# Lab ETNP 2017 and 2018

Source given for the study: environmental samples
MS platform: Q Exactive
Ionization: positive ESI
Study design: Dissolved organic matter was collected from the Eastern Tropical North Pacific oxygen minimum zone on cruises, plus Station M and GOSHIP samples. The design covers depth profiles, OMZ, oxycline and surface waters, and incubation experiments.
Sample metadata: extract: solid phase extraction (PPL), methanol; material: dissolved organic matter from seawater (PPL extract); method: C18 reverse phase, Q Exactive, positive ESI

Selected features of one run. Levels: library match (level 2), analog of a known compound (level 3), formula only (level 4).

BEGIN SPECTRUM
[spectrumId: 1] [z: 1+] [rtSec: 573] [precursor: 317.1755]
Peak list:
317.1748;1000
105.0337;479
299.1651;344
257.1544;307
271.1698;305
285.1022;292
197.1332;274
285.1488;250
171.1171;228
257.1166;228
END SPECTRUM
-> The ion is C19H25O4+.
Peaks: 105.0337: C7H5O+; 171.1171: C13H15+; 197.1332: C15H17+; 257.1544: C17H21O2+; 271.1698: C18H23O2+; 285.1488: C18H21O3+; 299.1651: C19H23O3+; 317.1748: C19H25O4+ (precursor)

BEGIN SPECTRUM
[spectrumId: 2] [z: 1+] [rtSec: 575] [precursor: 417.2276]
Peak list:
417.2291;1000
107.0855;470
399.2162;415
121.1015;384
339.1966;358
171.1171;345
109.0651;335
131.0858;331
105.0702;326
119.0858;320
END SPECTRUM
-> The ion is C24H33O6+.
Peaks: 105.0702: C8H9+; 107.0855: C8H11+; 109.0651: C7H9O+; 119.0858: C9H11+; 121.1015: C9H13+; 131.0858: C10H11+; 171.1171: C13H15+; 339.1966: C22H27O3+; 399.2162: C24H31O5+; 417.2291: C24H33O6+ (precursor)

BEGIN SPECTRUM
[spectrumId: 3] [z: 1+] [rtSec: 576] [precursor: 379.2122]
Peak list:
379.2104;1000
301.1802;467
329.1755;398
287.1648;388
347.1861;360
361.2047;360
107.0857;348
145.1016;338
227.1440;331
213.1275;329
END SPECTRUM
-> The ion is C21H31O6+.
Peaks: 107.0857: C8H11+; 145.1016: C11H13+; 213.1275: C15H17O+; 227.1440: C16H19O+; 287.1648: C18H23O3+; 301.1802: C19H25O3+; 329.1755: C20H25O4+; 347.1861: C20H27O5+; 379.2104: C21H31O6+ (precursor)

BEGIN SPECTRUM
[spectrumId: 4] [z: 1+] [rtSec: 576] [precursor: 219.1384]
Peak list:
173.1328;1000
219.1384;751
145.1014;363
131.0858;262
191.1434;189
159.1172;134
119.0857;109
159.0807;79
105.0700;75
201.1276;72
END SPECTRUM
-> The ion is C14H19O2+.
Peaks: 105.0700: C8H9+; 119.0857: C9H11+; 131.0858: C10H11+; 145.1014: C11H13+; 159.0807: C11H11O+; 159.1172: C12H15+; 173.1328: C13H17+; 191.1434: C13H19O+; 201.1276: C14H17O+; 219.1384: C14H19O2+ (precursor)

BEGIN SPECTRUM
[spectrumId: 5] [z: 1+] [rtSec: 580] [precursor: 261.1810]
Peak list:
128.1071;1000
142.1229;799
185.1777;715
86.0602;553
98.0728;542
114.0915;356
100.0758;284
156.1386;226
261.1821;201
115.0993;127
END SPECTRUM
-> C12H25N2O4+; most likely C12H24N2O4 as [M+H]+. No structure assigned.
Peaks: 86.0602: C4H8NO+; 100.0758: C5H10NO+; 114.0915: C6H12NO+; 128.1071: C7H14NO+; 142.1229: C8H16NO+; 156.1386: C9H18NO+; 261.1821: C12H25N2O4+ (precursor)

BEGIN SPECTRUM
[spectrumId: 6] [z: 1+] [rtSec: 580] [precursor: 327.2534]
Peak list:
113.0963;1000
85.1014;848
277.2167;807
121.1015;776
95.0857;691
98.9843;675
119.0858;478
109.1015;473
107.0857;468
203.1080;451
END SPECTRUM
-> The ion is C19H35O4+.
Peaks: 85.1014: C6H13+; 95.0857: C7H11+; 107.0857: C8H11+; 109.1015: C8H13+; 113.0963: C7H13O+; 119.0858: C9H11+; 121.1015: C9H13+; 277.2167: C18H29O2+

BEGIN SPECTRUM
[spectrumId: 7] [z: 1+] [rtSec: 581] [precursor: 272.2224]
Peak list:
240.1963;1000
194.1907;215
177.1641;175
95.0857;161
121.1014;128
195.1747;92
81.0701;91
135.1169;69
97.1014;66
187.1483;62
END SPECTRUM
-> The ion is C15H30NO3+.
Peaks: 81.0701: C6H9+; 95.0857: C7H11+; 97.1014: C7H13+; 121.1014: C9H13+; 135.1169: C10H15+; 177.1641: C13H21+; 187.1483: C14H19+; 194.1907: C13H24N+; 195.1747: C13H23O+; 240.1963: C14H26NO2+

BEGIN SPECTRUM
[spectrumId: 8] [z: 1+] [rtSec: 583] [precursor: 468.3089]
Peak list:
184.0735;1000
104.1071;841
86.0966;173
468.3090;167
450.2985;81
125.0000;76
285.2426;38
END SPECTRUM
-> [M+H]+ of LPC 14:0, C22H46NO7P (rule-based lipid annotation). The spectrum gives chain length, not branching or attachment site.
Peaks: 86.0966: C5H12N+; 104.1071: C5H14NO+; 125.0000: C2H6O4P+; 184.0735: C5H15NO4P+; 450.2985: C22H45NO6P+; 468.3090: C22H47NO7P+ (precursor)

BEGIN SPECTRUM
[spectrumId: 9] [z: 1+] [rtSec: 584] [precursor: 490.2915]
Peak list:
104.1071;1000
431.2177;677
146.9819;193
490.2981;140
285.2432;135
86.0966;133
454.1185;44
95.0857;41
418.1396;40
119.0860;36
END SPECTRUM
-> C22H46NO7P, [M+Na]+: LPC 14:0 or an isomer (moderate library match). (lysophosphatidylcholine).
Peaks: 86.0966: C5H12N+; 104.1071: C5H14NO+; 146.9819: C2H5NaO4P+; 285.2432: C17H33O3+; 431.2177: C19H37NaO7P+

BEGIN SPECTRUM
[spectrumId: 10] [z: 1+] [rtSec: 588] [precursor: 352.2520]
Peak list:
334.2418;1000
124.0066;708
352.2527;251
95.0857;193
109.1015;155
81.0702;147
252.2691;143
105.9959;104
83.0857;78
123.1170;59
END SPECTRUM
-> C17H38NO4S+; most likely C17H37NO4S as [M+H]+. No structure assigned. Likely class: Organic sulfonic acids and derivatives.
Peaks: 81.0702: C6H9+; 83.0857: C6H11+; 95.0857: C7H11+; 105.9959: C2H4NO2S+; 109.1015: C8H13+; 123.1170: C9H15+; 124.0066: C2H6NO3S+; 252.2691: C17H34N+; 334.2418: C17H36NO3S+; 352.2527: C17H38NO4S+ (precursor)
Structure candidates for C17H37NO4S [M+H]+, most likely first: Capnine, CC(C)CCCCCCCCCCCC(O)C(N)CS(=O)(=O)O 0.30; CCCCCCCCCCCCCCC(O)C(N)CS(=O)(=O)O (in silico) 0.08; none of these 0.62

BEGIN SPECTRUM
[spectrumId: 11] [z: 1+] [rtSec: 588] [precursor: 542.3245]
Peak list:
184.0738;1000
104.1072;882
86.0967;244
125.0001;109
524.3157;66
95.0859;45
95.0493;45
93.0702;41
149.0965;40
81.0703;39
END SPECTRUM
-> LPC 20:5, C28H48NO7P, [M+H]+; lysophosphatidylcholine by its class-specific fragments. The chain is known only by its carbons and double bonds.
Peaks: 86.0967: C5H12N+; 93.0702: C7H9+; 95.0493: C6H7O+; 95.0859: C7H11+; 104.1072: C5H14NO+; 125.0001: C2H6O4P+; 184.0738: C5H15NO4P+; 524.3157: C28H47NO6P+

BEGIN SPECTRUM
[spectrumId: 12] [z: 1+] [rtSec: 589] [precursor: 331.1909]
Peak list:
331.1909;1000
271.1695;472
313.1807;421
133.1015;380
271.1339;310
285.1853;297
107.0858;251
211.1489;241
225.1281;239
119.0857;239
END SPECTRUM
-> The ion is C20H27O4+.
Peaks: 107.0858: C8H11+; 119.0857: C9H11+; 133.1015: C10H13+; 211.1489: C16H19+; 225.1281: C16H17O+; 271.1339: C17H19O3+; 271.1695: C18H23O2+; 285.1853: C19H25O2+; 313.1807: C20H25O3+; 331.1909: C20H27O4+ (precursor)

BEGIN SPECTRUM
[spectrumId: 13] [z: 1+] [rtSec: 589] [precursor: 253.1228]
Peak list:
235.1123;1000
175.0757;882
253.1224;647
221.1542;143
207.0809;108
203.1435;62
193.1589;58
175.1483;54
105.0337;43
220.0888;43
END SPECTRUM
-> The ion is C17H17O2+. Possibly formed in the source.
Peaks: 105.0337: C7H5O+; 175.0757: C11H11O2+; 207.0809: C15H11O+; 235.1123: C17H15O+; 253.1224: C17H17O2+ (precursor)

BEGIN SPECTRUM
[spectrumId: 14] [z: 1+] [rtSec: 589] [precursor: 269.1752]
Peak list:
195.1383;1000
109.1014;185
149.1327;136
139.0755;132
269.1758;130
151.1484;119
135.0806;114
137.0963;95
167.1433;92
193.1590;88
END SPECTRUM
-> C15H25O4+; most likely C15H24O4 as [M+H]+. No structure assigned.
Peaks: 109.1014: C8H13+; 135.0806: C9H11O+; 137.0963: C9H13O+; 139.0755: C8H11O2+; 149.1327: C11H17+; 151.1484: C11H19+; 167.1433: C11H19O+; 193.1590: C13H21O+; 195.1383: C12H19O2+; 269.1758: C15H25O4+ (precursor)

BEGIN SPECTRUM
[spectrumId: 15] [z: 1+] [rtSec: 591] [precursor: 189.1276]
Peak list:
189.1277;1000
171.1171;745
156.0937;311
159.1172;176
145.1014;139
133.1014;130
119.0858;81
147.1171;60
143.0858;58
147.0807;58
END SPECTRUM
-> The ion is C13H17O+.
Peaks: 119.0858: C9H11+; 133.1014: C10H13+; 143.0858: C11H11+; 145.1014: C11H13+; 147.0807: C10H11O+; 147.1171: C11H15+; 156.0937: C12H12+•; 159.1172: C12H15+; 171.1171: C13H15+; 189.1277: C13H17O+ (precursor)

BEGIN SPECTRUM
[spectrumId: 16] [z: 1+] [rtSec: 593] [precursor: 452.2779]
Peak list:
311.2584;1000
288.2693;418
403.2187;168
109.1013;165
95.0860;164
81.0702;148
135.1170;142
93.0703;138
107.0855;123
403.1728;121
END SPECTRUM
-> Level 3: LPE 16:1 | C21H42NO7P | [M+H]+.
Peaks: 81.0702: C6H9+; 93.0703: C7H9+; 95.0860: C7H11+; 107.0855: C8H11+; 109.1013: C8H13+; 135.1170: C10H15+; 288.2693: C20H34N+; 311.2584: C19H35O3+

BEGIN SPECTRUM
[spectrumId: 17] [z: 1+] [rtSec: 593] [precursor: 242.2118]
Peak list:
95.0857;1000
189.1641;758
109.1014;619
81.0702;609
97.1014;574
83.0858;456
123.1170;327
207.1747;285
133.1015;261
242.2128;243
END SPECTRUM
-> The ion is C14H28NO2+.
Peaks: 81.0702: C6H9+; 83.0858: C6H11+; 95.0857: C7H11+; 97.1014: C7H13+; 109.1014: C8H13+; 123.1170: C9H15+; 133.1015: C10H13+; 189.1641: C14H21+; 207.1747: C14H23O+; 242.2128: C14H28NO2+ (precursor)

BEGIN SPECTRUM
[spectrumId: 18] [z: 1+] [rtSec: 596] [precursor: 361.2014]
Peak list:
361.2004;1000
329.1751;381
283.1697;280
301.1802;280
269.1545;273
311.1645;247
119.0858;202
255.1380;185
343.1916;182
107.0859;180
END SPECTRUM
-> The ion is C21H29O5+.
Peaks: 107.0859: C8H11+; 119.0858: C9H11+; 255.1380: C17H19O2+; 269.1545: C18H21O2+; 283.1697: C19H23O2+; 301.1802: C19H25O3+; 311.1645: C20H23O3+; 329.1751: C20H25O4+; 343.1916: C21H27O4+; 361.2004: C21H29O5+ (precursor)

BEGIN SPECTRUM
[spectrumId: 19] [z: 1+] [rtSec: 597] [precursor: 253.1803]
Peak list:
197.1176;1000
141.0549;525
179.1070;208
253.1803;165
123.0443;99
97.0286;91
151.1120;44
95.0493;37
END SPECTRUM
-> C15H25O3+; most likely C15H24O3 as [M+H]+. No structure assigned.
Peaks: 97.0286: C5H5O2+; 123.0443: C7H7O2+; 141.0549: C7H9O3+; 151.1120: C10H15O+; 179.1070: C11H15O2+; 197.1176: C11H17O3+; 253.1803: C15H25O3+ (precursor)
Structure candidates for C15H24O3 [M+H]+, most likely first: 5,7-ditert-butyl-8-oxabicyclo[3.2.1]octane-3,6-dione, CC(C)(C)C1C(=O)C2(C(C)(C)C)CC(=O)CC1O2 0.09; CC(C)(C)CC(=O)C=CC=CC(=O)OC(C)(C)C (in silico) 0.04; none of these 0.87

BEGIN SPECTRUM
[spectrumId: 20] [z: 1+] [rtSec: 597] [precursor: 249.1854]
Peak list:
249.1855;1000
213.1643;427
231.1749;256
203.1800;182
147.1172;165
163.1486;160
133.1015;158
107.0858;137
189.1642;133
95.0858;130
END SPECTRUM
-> The ion is C16H25O2+.
Peaks: 95.0858: C7H11+; 107.0858: C8H11+; 133.1015: C10H13+; 147.1172: C11H15+; 163.1486: C12H19+; 189.1642: C14H21+; 203.1800: C15H23+; 213.1643: C16H21+; 231.1749: C16H23O+; 249.1855: C16H25O2+ (precursor)

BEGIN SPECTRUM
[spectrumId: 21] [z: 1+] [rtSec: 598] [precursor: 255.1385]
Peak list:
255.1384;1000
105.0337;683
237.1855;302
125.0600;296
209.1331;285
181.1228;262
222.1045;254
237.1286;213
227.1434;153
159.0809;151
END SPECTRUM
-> The ion is C17H19O2+.
Peaks: 105.0337: C7H5O+; 125.0600: C7H9O2+; 159.0809: C11H11O+; 209.1331: C16H17+; 222.1045: C16H14O+•; 227.1434: C16H19O+; 237.1286: C17H17O+; 255.1384: C17H19O2+ (precursor)

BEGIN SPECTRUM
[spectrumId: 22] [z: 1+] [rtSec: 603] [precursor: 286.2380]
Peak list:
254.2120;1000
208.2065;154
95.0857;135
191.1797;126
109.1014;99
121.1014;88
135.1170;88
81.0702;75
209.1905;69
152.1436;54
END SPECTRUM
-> C16H32NO3+; most likely C16H31NO3 as [M+H]+. No structure assigned.
Peaks: 81.0702: C6H9+; 95.0857: C7H11+; 109.1014: C8H13+; 121.1014: C9H13+; 135.1170: C10H15+; 152.1436: C10H18N+; 191.1797: C14H23+; 208.2065: C14H26N+; 209.1905: C14H25O+; 254.2120: C15H28NO2+

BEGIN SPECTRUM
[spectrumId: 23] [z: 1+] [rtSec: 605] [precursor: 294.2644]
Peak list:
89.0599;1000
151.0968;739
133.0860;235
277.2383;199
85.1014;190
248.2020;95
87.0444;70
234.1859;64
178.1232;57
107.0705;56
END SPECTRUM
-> C15H36NO4+; most likely C15H32O4 as [M+NH4]+. No structure assigned.
Peaks: 85.1014: C6H13+; 87.0444: C4H7O2+; 107.0705: C4H11O3+; 151.0968: C6H15O4+; 277.2383: C15H33O4+
Structure candidates for C15H32O4 [M+NH4]+, most likely first: 2-[2-(2-nonoxyethoxy)ethoxy]ethanol, CCCCCCCCCOCCOCCOCCO 0.45; 2-[2-[2-(7-methyloctoxy)ethoxy]ethoxy]ethanol, CC(C)CCCCCCOCCOCCOCCO 0.04; none of these 0.51

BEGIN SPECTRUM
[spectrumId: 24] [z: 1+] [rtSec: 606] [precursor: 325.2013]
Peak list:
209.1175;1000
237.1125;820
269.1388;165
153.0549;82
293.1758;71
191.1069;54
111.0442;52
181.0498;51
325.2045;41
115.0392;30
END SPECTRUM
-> Best ion formula, uncertain: C18H29O5+.
Peaks: 111.0442: C6H7O2+; 153.0549: C8H9O3+; 181.0498: C9H9O4+; 191.1069: C12H15O2+; 209.1175: C12H17O3+; 237.1125: C13H17O4+; 269.1388: C14H21O5+; 293.1758: C17H25O4+; 325.2045: C18H29O5+ (precursor)

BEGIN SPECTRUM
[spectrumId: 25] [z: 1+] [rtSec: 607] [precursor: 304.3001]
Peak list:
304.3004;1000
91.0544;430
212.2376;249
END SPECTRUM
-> The ion is C21H38N+. Likely class: Benzene and substituted derivatives.
Peaks: 91.0544: C7H7+; 212.2376: C14H30N+; 304.3004: C21H38N+ (precursor)

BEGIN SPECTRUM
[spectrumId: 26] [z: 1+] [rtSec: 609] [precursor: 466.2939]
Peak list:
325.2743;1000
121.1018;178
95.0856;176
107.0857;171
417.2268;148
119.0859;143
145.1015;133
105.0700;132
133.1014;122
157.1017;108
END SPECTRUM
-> lysophosphatidylethanolamine; LPE 17:1; C22H44NO7P; [M+H]+.
Peaks: 95.0856: C7H11+; 105.0700: C8H9+; 107.0857: C8H11+; 119.0859: C9H11+; 121.1018: C9H13+; 133.1014: C10H13+; 145.1015: C11H13+; 157.1017: C12H13+; 325.2743: C20H37O3+

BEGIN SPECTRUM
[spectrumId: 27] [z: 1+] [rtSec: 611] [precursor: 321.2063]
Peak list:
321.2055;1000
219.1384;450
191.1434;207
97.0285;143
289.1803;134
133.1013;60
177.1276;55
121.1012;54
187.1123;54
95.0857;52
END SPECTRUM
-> The ion is C19H29O4+.
Peaks: 95.0857: C7H11+; 97.0285: C5H5O2+; 121.1012: C9H13+; 133.1013: C10H13+; 177.1276: C12H17O+; 187.1123: C13H15O+; 191.1434: C13H19O+; 219.1384: C14H19O2+; 289.1803: C18H25O3+; 321.2055: C19H29O4+ (precursor)

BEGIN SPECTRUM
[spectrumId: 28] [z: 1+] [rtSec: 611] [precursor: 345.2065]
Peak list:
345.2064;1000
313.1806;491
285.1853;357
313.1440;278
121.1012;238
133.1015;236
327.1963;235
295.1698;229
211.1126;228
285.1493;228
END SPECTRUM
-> The ion is C21H29O4+.
Peaks: 121.1012: C9H13+; 133.1015: C10H13+; 211.1126: C15H15O+; 285.1493: C18H21O3+; 285.1853: C19H25O2+; 295.1698: C20H23O2+; 313.1806: C20H25O3+; 327.1963: C21H27O3+; 345.2064: C21H29O4+ (precursor)

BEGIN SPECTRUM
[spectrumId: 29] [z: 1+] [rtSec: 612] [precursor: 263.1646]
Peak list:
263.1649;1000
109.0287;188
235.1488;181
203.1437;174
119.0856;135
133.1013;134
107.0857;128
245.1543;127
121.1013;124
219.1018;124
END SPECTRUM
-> The ion is C16H23O3+.
Peaks: 107.0857: C8H11+; 109.0287: C6H5O2+; 119.0856: C9H11+; 121.1013: C9H13+; 133.1013: C10H13+; 203.1437: C14H19O+; 219.1018: C13H15O3+; 245.1543: C16H21O2+; 263.1649: C16H23O3+ (precursor)
Structure candidates, most likely first: CC1CCCC=CC2CC(O)CC2C(O)C=CC(=O)O1 as [M+H-H2O]+ 0.13; CCC(C)=CCC1=C(C)C(=O)C(OC)=C(CC)C1=O as [M+H]+ 0.04; none of these 0.83

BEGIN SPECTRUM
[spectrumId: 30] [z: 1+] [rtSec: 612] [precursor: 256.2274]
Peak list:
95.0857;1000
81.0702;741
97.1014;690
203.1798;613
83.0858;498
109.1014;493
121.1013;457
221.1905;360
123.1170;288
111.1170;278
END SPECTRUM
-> The ion is C15H30NO2+.
Peaks: 81.0702: C6H9+; 83.0858: C6H11+; 95.0857: C7H11+; 97.1014: C7H13+; 109.1014: C8H13+; 111.1170: C8H15+; 121.1013: C9H13+; 123.1170: C9H15+; 203.1798: C15H23+; 221.1905: C15H25O+
